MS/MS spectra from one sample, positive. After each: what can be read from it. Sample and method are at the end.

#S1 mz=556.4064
data = [(87.0444,45,"C4H7O2+"),(87.0808,29),(97.0651,221,"C6H9O+"),(99.0807,43,"C6H11O+"),(101.0963,33),(115.0757,1000,"C6H11O2+"),(117.0551,28),(117.0913,285,"C6H13O2+"),(131.0707,64,"C6H11O3+"),(157.1229,25),(173.1176,45,"C9H17O3+"),(175.1334,124,"C9H19O3+"),(233.1754,40)]
Ion C27H58NO10+, likely [M+NH4]+ of C27H54O10; structure open. Retention 526 s.

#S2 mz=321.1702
data = [(95.0857,58,"C7H11+"),(105.0701,52,"C8H9+"),(107.0858,56,"C8H11+"),(109.1015,52,"C8H13+"),(117.0548,593,"C5H9O3+"),(119.0858,51,"C9H11+"),(147.0443,205,"C9H7O2+"),(177.0550,794,"C10H9O3+"),(231.1386,80,"C15H19O2+"),(237.0762,119,"C12H13O5+"),(255.0869,65),(261.1491,1000,"C16H21O3+"),(303.1968,60),(321.1713,793,"precursor")]
Composition C18H25O5+; not identified further. Retention 531 s.

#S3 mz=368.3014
data = [(87.0807,118,"C5H11O+"),(101.0600,101,"C5H9O2+"),(101.0963,72,"C6H13O+"),(103.0756,1000,"C5H11O2+"),(115.1120,311,"C7H15O+"),(117.0912,98,"C6H13O2+"),(145.1226,118,"C8H17O2+"),(159.1383,943,"C9H19O2+"),(161.1176,120,"C8H17O3+"),(173.1540,85,"C10H21O2+"),(217.1803,77),(219.1592,37),(333.2072,25),(351.2748,276,"C18H39O6+")]
Ion C18H42NO6+, likely [M+NH4]+ of C18H38O6; structure open. Class: Organooxygen compounds. Retention 528 s.

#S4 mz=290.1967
data = [(81.0702,122,"C6H9+"),(121.1014,142,"C9H13+"),(131.0858,151,"C10H11+"),(143.0706,283,"C7H11O3+"),(145.1015,269,"C11H13+"),(149.0964,253,"C10H13O+"),(163.1120,340,"C11H15O+"),(173.0964,214,"C12H13O+"),(181.1227,132,"C11H17O2+"),(191.1070,835,"C12H15O2+"),(209.1177,148,"C12H17O3+"),(223.1334,997,"C13H19O3+"),(241.1440,1000,"C13H21O4+"),(273.1703,130,"C14H25O5+")]
Composition C14H28NO5+; not identified further. Class: Fatty Acyls. Retention 533 s.

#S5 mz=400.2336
data = [(83.0858,117,"C6H11+"),(111.0806,108,"C7H11O+"),(117.0548,702,"C5H9O3+"),(121.0649,53,"C8H9O+"),(129.0912,223,"C7H13O2+"),(147.0443,170,"C9H7O2+"),(159.0444,67,"C10H7O2+"),(221.0814,159),(229.1230,109),(231.1385,131),(243.1388,79),(281.1024,68),(305.1754,1000,"C18H25O4+"),(365.1966,879,"C20H29O6+")]
Ion C20H34NO7+, likely [M+NH4]+ of C20H30O7; structure open. Retention 530 s.

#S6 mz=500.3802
data = [(87.0444,90,"C4H7O2+"),(89.0599,1000,"C4H9O2+"),(101.0599,79,"C5H9O2+"),(103.0756,237,"C5H11O2+"),(115.1120,656,"C7H15O+"),(117.0549,87,"C5H9O3+"),(117.0913,184,"C6H13O2+"),(131.1069,116,"C7H15O2+"),(133.0862,414,"C6H13O3+"),(147.1019,144,"C7H15O3+"),(159.1384,176,"C9H19O2+"),(173.1540,504,"C10H21O2+"),(177.1125,274,"C8H17O4+"),(235.1545,105,"C11H23O5+")]
Ion C24H54NO9+, likely [M+NH4]+ of C24H50O9; structure open. Class: Organooxygen compounds. Retention 535 s.

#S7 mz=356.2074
data = [(83.0858,72,"C6H11+"),(111.0806,64,"C7H11O+"),(117.0548,451,"C5H9O3+"),(129.0912,167,"C7H13O2+"),(147.0442,48,"C9H7O2+"),(151.0757,32),(177.0549,218,"C10H9O3+"),(195.1382,27),(227.1644,24),(231.1385,28),(237.0762,121),(255.0867,32),(261.1490,518,"C16H21O3+"),(321.1703,1000,"C18H25O5+")]
Ion C18H30NO6+, likely [M+NH4]+ of C18H26O6; structure open. Retention 529 s.

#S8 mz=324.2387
data = [(97.1014,70,"C7H13+"),(101.0964,117,"C6H13O+"),(103.0756,373,"C5H11O2+"),(115.1120,1000,"C7H15O+"),(117.0548,116,"C5H9O3+"),(117.0912,363,"C6H13O2+"),(131.0705,198,"C6H11O3+"),(131.1068,61,"C7H15O2+"),(159.1383,334,"C9H19O2+"),(173.1540,797,"C10H21O2+"),(193.1075,155,"C8H17O5+"),(197.0965,66),(207.1020,85),(307.2481,398)]
Ion C15H34NO6+, likely [M+NH4]+ of C15H30O6; structure open. Retention 542 s.

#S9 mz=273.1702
data = [(81.0702,297,"C6H9+"),(107.0493,145,"C7H7O+"),(121.1013,315,"C9H13+"),(131.0857,288,"C10H11+"),(143.0705,286,"C7H11O3+"),(145.1014,463,"C11H13+"),(149.0964,423,"C10H13O+"),(163.1120,606,"C11H15O+"),(173.0964,328,"C12H13O+"),(181.1225,134,"C11H17O2+"),(191.1069,1000,"C12H15O2+"),(223.1333,888,"C13H19O3+"),(241.1439,344,"C13H21O4+"),(255.1384,120)]
Ion C14H25O5+, likely [M+H]+ of C14H24O5; structure open. Retention 533 s.

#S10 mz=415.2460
data = [(81.0703,204,"C6H9+"),(83.0859,365,"C6H11+"),(95.0857,144),(98.9844,547,"H4O4P+"),(101.0963,430,"C6H13O+"),(125.0002,229,"C2H6O4P+"),(143.0107,821,"C2H8O5P+"),(199.0735,1000,"C6H16O5P+"),(243.0999,826,"C8H20O6P+"),(297.1474,419,"C12H26O6P+"),(299.1618,237,"C12H28O6P+"),(315.1581,172,"C12H28O7P+"),(343.1888,210,"C14H32O7P+"),(397.2386,199)]
[M+H]+ of C18H39O8P; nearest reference CCCCOCCOP(=O)(OCCOCCCC)OCCOCCC(C)O, or a close isomer. Retention 542 s.

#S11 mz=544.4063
data = [(87.0444,131,"C4H7O2+"),(87.0807,62,"C5H11O+"),(89.0599,1000,"C4H9O2+"),(101.0600,81,"C5H9O2+"),(103.0756,273,"C5H11O2+"),(115.1120,660,"C7H15O+"),(117.0548,89,"C5H9O3+"),(117.0913,141,"C6H13O2+"),(131.0705,64,"C6H11O3+"),(133.0862,720,"C6H13O3+"),(147.1017,110,"C7H15O3+"),(159.1383,228,"C9H19O2+"),(173.1540,336,"C10H21O2+"),(177.1125,179,"C8H17O4+")]
Ion C26H58NO10+, likely [M+NH4]+ of C26H54O10; structure open. Class: Organooxygen compounds. Retention 534 s.
Chance of each structure for C26H54O10 [M+NH4]+: CCCCOCC(C)OCC(C)OCC(C)OCC(C)OCCOCCOCCOCCOCCO (in silico) (0.10); something else (0.90)

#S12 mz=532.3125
data = [(83.0859,42,"C6H11+"),(117.0549,1000,"C5H9O3+"),(121.0650,65,"C8H9O+"),(129.0913,54,"C7H13O2+"),(147.0444,297,"C9H7O2+"),(161.0814,100,"C7H13O4+"),(213.1279,46,"C15H17O+"),(231.1386,309,"C15H19O2+"),(275.1649,218,"C17H23O3+"),(319.1911,84),(363.2179,94),(437.2543,47,"C24H37O7+"),(497.2754,247,"C26H41O9+"),(532.3156,80,"precursor")]
Ion C26H46NO10+, likely [M+NH4]+ of C26H42O10; structure open. Retention 527 s.

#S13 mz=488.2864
data = [(83.0858,56,"C6H11+"),(111.0807,46,"C7H11O+"),(117.0549,1000,"C5H9O3+"),(121.0651,68,"C8H9O+"),(129.0913,80,"C7H13O2+"),(147.0444,283,"C9H7O2+"),(161.0813,77,"C7H13O4+"),(231.1386,282,"C15H19O2+"),(275.1648,166),(307.1913,91,"C18H27O4+"),(319.1911,73),(393.2284,114,"C22H33O6+"),(453.2485,350,"C24H37O8+"),(488.2873,57,"precursor")]
Ion C24H42NO9+, likely [M+NH4]+ of C24H38O9; structure open. Retention 527 s.

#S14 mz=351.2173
data = [(81.0702,183,"C6H9+"),(95.0857,168,"C7H11+"),(103.0756,381,"C5H11O2+"),(107.0858,500,"C8H11+"),(119.0858,173,"C9H11+"),(121.1014,175,"C9H13+"),(149.0965,190,"C10H13O+"),(159.1176,180,"C12H15+"),(159.1381,176,"C9H19O2+"),(167.1071,857,"C10H15O2+"),(243.2114,295,"C18H27+"),(287.2011,1000,"C19H27O2+"),(333.2079,343),(351.2146,254,"precursor")]
Ion C20H31O5+, likely [M+H]+ of C20H30O5; structure open. Retention 527 s.

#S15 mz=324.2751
data = [(97.1014,64,"C7H13+"),(101.0963,99,"C6H13O+"),(103.0756,116,"C5H11O2+"),(115.1120,907,"C7H15O+"),(117.0549,97,"C5H9O3+"),(117.0912,467,"C6H13O2+"),(131.0706,83,"C6H11O3+"),(159.1383,112,"C9H19O2+"),(173.1540,1000,"C10H21O2+"),(175.1334,66,"C9H19O3+"),(197.0965,147),(225.0915,82),(231.1963,47,"C13H27O3+"),(307.2485,470,"C16H35O5+")]
Ion C16H38NO5+, likely [M+NH4]+ of C16H34O5; structure open. Class: Organooxygen compounds. Retention 540 s.
Chance of each structure for C16H34O5 [M+NH4]+: CCCCOCC(C)OCC(C)OCC(C)OCC(C)O (0.45); 3-[3-[3-(3-butoxypropoxy)propoxy]propoxy]propan-1-ol, CCCCOCCCOCCCOCCCOCCCO (0.16); 2-[2-[2-(2-butoxypropoxy)propoxy]propoxy]propan-1-ol, CCCCOC(C)COC(C)COC(C)COC(C)CO (0.04); something else (0.35)

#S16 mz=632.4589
data = [(87.0443,157,"C4H7O2+"),(87.0807,87,"C5H11O+"),(89.0600,1000,"C4H9O2+"),(101.0600,89,"C5H9O2+"),(103.0756,691,"C5H11O2+"),(115.1120,309,"C7H15O+"),(117.0912,107,"C6H13O2+"),(131.1070,148,"C7H15O2+"),(133.0862,662,"C6H13O3+"),(145.1227,69,"C8H17O2+"),(147.1019,97,"C7H15O3+"),(159.1384,771,"C9H19O2+"),(177.1125,197,"C8H17O4+"),(191.1282,68,"C9H19O4+")]
Ion C30H66NO12+, likely [M+NH4]+ of C30H62O12; structure open. Class: Organooxygen compounds. Retention 527 s.

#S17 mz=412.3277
data = [(89.0599,1000,"C4H9O2+"),(101.0963,93,"C6H13O+"),(103.0756,377,"C5H11O2+"),(115.1120,962,"C7H15O+"),(117.0548,103,"C5H9O3+"),(117.0912,252,"C6H13O2+"),(131.0705,117,"C6H11O3+"),(131.1069,151,"C7H15O2+"),(147.1018,444,"C7H15O3+"),(159.1383,298,"C9H19O2+"),(173.1540,943,"C10H21O2+"),(205.1438,226,"C10H21O4+"),(223.1545,106,"C10H23O5+"),(395.3013,215,"C20H43O7+")]
Ion C20H46NO7+, likely [M+NH4]+ of C20H42O7; structure open. Class: Organooxygen compounds. Retention 534 s.
Chance of each structure for C20H42O7 [M+NH4]+: CCCCOCC(C)OCC(C)OCC(C)OCC(C)OCCOCCO (in silico) (0.09); CCCCOCCCOCCCOCCCOCCCOCCOCCO (in silico) (0.04); something else (0.87)

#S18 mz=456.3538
data = [(87.0807,134,"C5H11O+"),(89.0599,615,"C4H9O2+"),(101.0599,85,"C5H9O2+"),(103.0756,935,"C5H11O2+"),(115.1120,660,"C7H15O+"),(117.0912,109,"C6H13O2+"),(131.1069,102,"C7H15O2+"),(133.0862,394,"C6H13O3+"),(147.1018,198,"C7H15O3+"),(159.1383,1000,"C9H19O2+"),(173.1540,285,"C10H21O2+"),(175.1333,85,"C9H19O3+"),(191.1282,166,"C9H19O4+"),(439.3273,128,"C22H47O8+")]
Ion C22H50NO8+, likely [M+NH4]+ of C22H46O8; structure open. Class: Organooxygen compounds. Retention 530 s.

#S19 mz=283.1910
data = [(81.0702,675,"C6H9+"),(89.0600,545),(93.0701,601,"C7H9+"),(95.0857,869,"C7H11+"),(107.0858,654,"C8H11+"),(109.1015,625,"C8H13+"),(121.1014,584,"C9H13+"),(145.1015,562,"C11H13+"),(159.1172,670),(173.1330,825,"C13H17+"),(201.1278,635,"C14H17O+"),(219.1385,880,"C14H19O2+"),(233.1541,658,"C15H21O2+"),(247.1699,1000,"C16H23O2+")]
Ion C16H27O4+, likely [M+H]+ of C16H26O4; structure open. Retention 538 s.

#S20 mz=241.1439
data = [(81.0702,1000,"C6H9+"),(93.0701,181,"C7H9+"),(95.0857,192,"C7H11+"),(107.0858,242,"C8H11+"),(109.0650,280,"C7H9O+"),(121.1014,299,"C9H13+"),(131.0858,254,"C10H11+"),(135.1171,254,"C10H15+"),(145.1014,399,"C11H13+"),(149.0964,373,"C10H13O+"),(163.1121,800,"C11H15O+"),(191.1069,409,"C12H15O2+"),(209.1176,203,"C12H17O3+"),(223.1332,580,"C13H19O3+")]
Composition C13H21O4+; not identified further. Retention 533 s.

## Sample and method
Source given for the study: environmental samples
Acquired on: Q Exactive
Preparation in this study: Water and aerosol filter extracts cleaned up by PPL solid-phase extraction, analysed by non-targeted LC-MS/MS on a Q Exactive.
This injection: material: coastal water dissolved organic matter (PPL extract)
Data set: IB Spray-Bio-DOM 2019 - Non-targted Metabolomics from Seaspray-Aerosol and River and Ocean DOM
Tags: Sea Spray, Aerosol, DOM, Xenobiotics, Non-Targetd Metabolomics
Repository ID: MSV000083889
